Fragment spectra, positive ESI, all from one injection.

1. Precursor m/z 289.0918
	(81.0344 : 10) (C5H5O+)
	(85.0284 : 7) (C4H5O2+)
	(97.0292 : 35) (C5H5O2+ loss of C7H12O6)
	(99.0456 : 14)
	(109.0283 : 45) (C6H5O2+ loss of C6H12O6)
	(111.0449 : 7) (C6H7O2+ loss of C6H10O6)
	(123.0440 : 14) (C7H7O2+ loss of C5H10O6)
	(127.0395 : 100) (C6H7O3+ loss of C6H10O5)
	(128.0436 : 6)
	(135.0428 : 8)
	(139.0392 : 8) (C7H7O3+ loss of C5H10O5)
	(163.0382 : 5) (C9H7O3+ loss of C3H10O5)
	(165.0545 : 7) (C9H9O3+ loss of C3H8O5)
	(223.0605 : 5) (C11H11O5+ loss of CH6O3)
ID: Composition C12H17O8+; not identified further. RT = 0.3 min

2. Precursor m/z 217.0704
	(97.0297 : 9)
	(111.0440 : 21) (C6H7O2+ loss of C3H6O4)
	(125.0602 : 15) (C7H9O2+ loss of C2H4O4)
	(127.0408 : 12)
	(139.0383 : 27) (C7H7O3+ loss of C2H6O3)
	(140.0469 : 63) (C7H8O3+•)
	(141.0555 : 17) (C7H9O3+ loss of C2H4O3)
	(151.0398 : 9) (C8H7O3+ loss of CH6O3)
	(152.0473 : 18) (C8H8O3+•)
	(153.0542 : 100) (C8H9O3+ loss of CH2O2 + H2O)
	(169.0493 : 31) (C8H9O4+ loss of CH4O2)
	(170.0576 : 17) (C8H10O4+•)
	(181.0492 : 31) (C9H9O4+ loss of 2 H2O)
	(199.0600 : 23) (C9H11O5+ loss of H2O)
ID: C9H13O6+; most likely C9H12O6 as [M+H]+. No structure assigned. RT = 0.3 min.
Possible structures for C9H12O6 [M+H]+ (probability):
  Cc1cc(=O)c(O)c(C(O)C(O)CO)o1 (in silico), p=0.15
  none of these, p=0.85

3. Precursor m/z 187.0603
	(85.0289 : 9) (C4H5O2+ loss of C4H6O3)
	(95.0499 : 6) (C6H7O+ loss of C2H4O4)
	(97.0288 : 2)
	(111.0445 : 5) (C6H7O2+ loss of C2H4O3)
	(112.0519 : 6)
	(123.0445 : 4)
	(125.0234 : 6) (C6H5O3+ loss of C2H6O2)
	(140.0470 : 100) (C7H8O3+•)
	(141.0538 : 27) (C7H9O3+ loss of CH2O2)
	(169.0494 : 23) (C8H9O4+ loss of H2O)
ID: C8H11O5+; most likely C8H10O5 as [M+H]+. No structure assigned. RT = 0.4 min.
Possible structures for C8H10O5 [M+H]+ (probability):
  Cc1cc(=O)c(O)c(C(O)CO)o1 (in silico), p=0.14
  Cc1oc(C(O)CO)cc(=O)c1O (in silico), p=0.05
  none of these, p=0.81

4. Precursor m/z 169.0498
	(85.0292 : 15) (C4H5O2+ loss of C4H4O2)
	(97.0269 : 4)
	(111.0430 : 10)
	(112.0526 : 6)
	(123.0453 : 5)
	(125.0256 : 11)
	(127.0406 : 3)
	(140.0466 : 100) (C7H8O3+•)
	(141.0526 : 30)
	(169.0510 : 15) (precursor)
ID: Composition C8H9O4+; not identified further. Possibly formed in the source. RT = 0.4 min

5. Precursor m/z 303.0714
	(85.0293 : 7) (C4H5O2+)
	(99.0442 : 11) (C5H7O2+)
	(111.0453 : 9)
	(113.0221 : 8)
	(123.0461 : 8)
	(127.0395 : 100) (C6H7O3+ loss of C6H8O6)
	(139.0385 : 8) (C7H7O3+ loss of C5H8O6)
	(151.0385 : 19) (C8H7O3+ loss of C4H8O6)
	(153.0532 : 10)
	(155.0356 : 25)
	(167.0368 : 8)
	(169.0494 : 12) (C8H9O4+ loss of C4H6O5)
	(181.0505 : 9) (C9H9O4+ loss of C3H6O5)
	(193.0518 : 9)
ID: C12H15O9+; most likely C12H14O9 as [M+H]+. No structure assigned. RT = 0.5 min.
Possible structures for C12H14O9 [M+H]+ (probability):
  O=C(O)C1OC(Oc2cc(O)cc(O)c2)C(O)C(O)C1O, p=0.15
  none of these, p=0.85

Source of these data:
Source given for the study: food fermentation metagenome
Acquired on: maXis
Sample metadata: food item: turkish honey; trader joes brand; UPC 00533829; extract: ethanol; material: honey; method: C18 RP-UHPLC, positive mode, maXis Impact
Data set: GFOP - Food - Plate6 chocolate tea egg
